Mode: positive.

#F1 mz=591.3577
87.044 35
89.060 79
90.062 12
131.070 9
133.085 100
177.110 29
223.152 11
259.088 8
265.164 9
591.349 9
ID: HO-PEG13-OH, OCCOCCOCCOCCOCCOCCOCCOCCOCCOCCOCCOCCOCCO; C26H54O14, [M+H]+. No standard was run. Eluted at 11.9 min.
Chance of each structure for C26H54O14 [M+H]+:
- HO-PEG13-OH, OCCOCCOCCOCCOCCOCCOCCOCCOCCOCCOCCOCCOCCO: 90%
- not listed: 10%
Peak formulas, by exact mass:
- 87.044 = C4H7O2+
- 89.060 = C4H9O2+ from *CCOCCO
- 131.070 = C6H11O3+
- 133.085 = C6H13O3+ from *CCOCCOCCO
- 223.152 = C10H23O5+ from *CCOCCOCCOCCOCCO
- 265.164 = C12H25O6+ from *CCOCCOCCOCCOCCOCCO

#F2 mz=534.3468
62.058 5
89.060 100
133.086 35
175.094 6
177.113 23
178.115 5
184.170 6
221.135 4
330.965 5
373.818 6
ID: C23H52NO12+; most likely C23H48O12 as [M+NH4]+. No structure assigned. Class: Organooxygen compounds. Eluted at 12.0 min.
Chance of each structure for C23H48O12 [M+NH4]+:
- CC(O)COCCOCCOCCOCCOCCOCCOCCOCCOCCOCCO: 30%
- COCCOCCOCCOCCOCCOCCOCCOCCOCCOCCOCCO: 28%
- OCCCOCCOCCOCCOCCOCCOCCOCCOCCOCCOCCO: 12%
- CC(CO)OCCOCCOCCOCCOCCOCCOCCOCCOCCOCCO (in silico): 3%
- not listed: 27%
Peak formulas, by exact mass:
- 89.060 = C4H9O2+
- 133.086 = C6H13O3+
- 177.113 = C8H17O4+

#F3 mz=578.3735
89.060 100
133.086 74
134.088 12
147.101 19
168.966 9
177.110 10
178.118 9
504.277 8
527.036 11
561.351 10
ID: Composition C25H56NO13+; not identified further. Class: Organooxygen compounds. Eluted at 12.4 min.
Chance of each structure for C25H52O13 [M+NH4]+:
- COCCOCCOCCOCCOCCOCCOCCOCCOCCOCCOCCOCCO: 30%
- OCCOCCOCCOCCOCCOCCCOCCOCCOCCOCCOCCOCCO (in silico): 8%
- CC(O)COCCOCCOCCOCCOCCOCCOCCOCCOCCOCCOCCO: 5%
- not listed: 57%
Peak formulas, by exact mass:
- 89.060 = C4H9O2+
- 133.086 = C6H13O3+
- 147.101 = C7H15O3+

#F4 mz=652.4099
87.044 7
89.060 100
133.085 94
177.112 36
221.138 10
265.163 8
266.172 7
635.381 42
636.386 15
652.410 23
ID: Level 3: C28H58O15 | [M+NH4]+ | HO-PEG14-OH or isomer | OCCOCCOCCOCCOCCOCCOCCOCCOCCOCCOCCOCCOCCOCCO. Eluted at 12.2 min.
Peak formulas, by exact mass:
- 87.044 = C4H7O2+
- 89.060 = C4H9O2+
- 133.085 = C6H13O3+
- 177.112 = C8H17O4+
- 221.138 = C10H21O5+
- 652.410 = C28H62NO15+ precursor

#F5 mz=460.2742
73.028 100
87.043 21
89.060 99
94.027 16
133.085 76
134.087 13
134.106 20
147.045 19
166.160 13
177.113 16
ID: C19H42NO11+; most likely C19H38O11 as [M+NH4]+. No structure assigned. Class: Carboxylic acids and derivatives. Eluted at 11.6 min.
Chance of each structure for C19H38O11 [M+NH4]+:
- O=COCCOCCOCCOCCOCCOCCOCCOCCOCCO (in silico): 21%
- not listed: 79%
Peak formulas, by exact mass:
- 73.028 = C3H5O2+
- 87.043 = C4H7O2+
- 89.060 = C4H9O2+
- 133.085 = C6H13O3+
- 166.160 = C11H20N+

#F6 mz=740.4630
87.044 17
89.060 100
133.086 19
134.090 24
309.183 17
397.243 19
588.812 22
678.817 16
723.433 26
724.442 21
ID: HO-PEG16-OH, OCCOCCOCCOCCOCCOCCOCCOCCOCCOCCOCCOCCOCCOCCOCCOCCO; C32H66O17, [M+NH4]+. No standard was run. Class: Organooxygen compounds. Eluted at 12.8 min.
Chance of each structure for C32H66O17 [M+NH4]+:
- HO-PEG16-OH, OCCOCCOCCOCCOCCOCCOCCOCCOCCOCCOCCOCCOCCOCCOCCOCCO: 93%
- not listed: 7%
Peak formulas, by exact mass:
- 87.044 = C4H7O2+
- 89.060 = C4H9O2+ from *CCOCCO
- 133.086 = C6H13O3+ from *CCOCCOCCO
- 309.183 = C21H25O2+
- 397.243 = C18H37O9+ from *CCOCCOCCOCCOCCOCCOCCOCCOCCO
- 723.433 = C32H67O17+ loss of NH3

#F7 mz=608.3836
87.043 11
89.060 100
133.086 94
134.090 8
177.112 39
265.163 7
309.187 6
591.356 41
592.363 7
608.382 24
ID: [M+NH4]+ of C26H54O14. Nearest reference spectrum HO-PEG13-OH, C(COCCOCCOCCOCCOCCOCCOCCOCCOCCOCCOCCO)OCCO; the fit is partial, so an isomer is as likely. Eluted at 11.9 min.
Peak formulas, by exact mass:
- 87.043 = C4H7O2+
- 89.060 = C4H9O2+
- 133.086 = C6H13O3+
- 177.112 = C8H17O4+
- 265.163 = C12H25O6+
- 608.382 = C26H58NO14+ precursor

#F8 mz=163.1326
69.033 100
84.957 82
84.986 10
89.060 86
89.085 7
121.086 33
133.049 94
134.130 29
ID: C8H19O3+; most likely C8H18O3 as [M+H]+. No structure assigned. Eluted at 12.4 min.
Chance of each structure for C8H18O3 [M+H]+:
- Diethylene glycol diethyl ether, CCOCCOCCOCC: 43%
- not listed: 57%
Peak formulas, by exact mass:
- 69.033 = C4H5O+ loss of C4H14O2
- 89.060 = C4H9O2+ loss of C4H10O
- 121.086 = C5H13O3+ loss of C3H6

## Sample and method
Sample origin: Homo sapiens
MS platform: 6540 Q-TOF LC/MS
Preparation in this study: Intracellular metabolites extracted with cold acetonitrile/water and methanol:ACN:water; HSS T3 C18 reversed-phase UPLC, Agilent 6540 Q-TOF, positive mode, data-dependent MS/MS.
Sample: material: MAIT cells (CD161+ TCR Va7.2+), intracellular extract; time: 16 h; treatment: anti-CD3/CD28 antibodies
Study: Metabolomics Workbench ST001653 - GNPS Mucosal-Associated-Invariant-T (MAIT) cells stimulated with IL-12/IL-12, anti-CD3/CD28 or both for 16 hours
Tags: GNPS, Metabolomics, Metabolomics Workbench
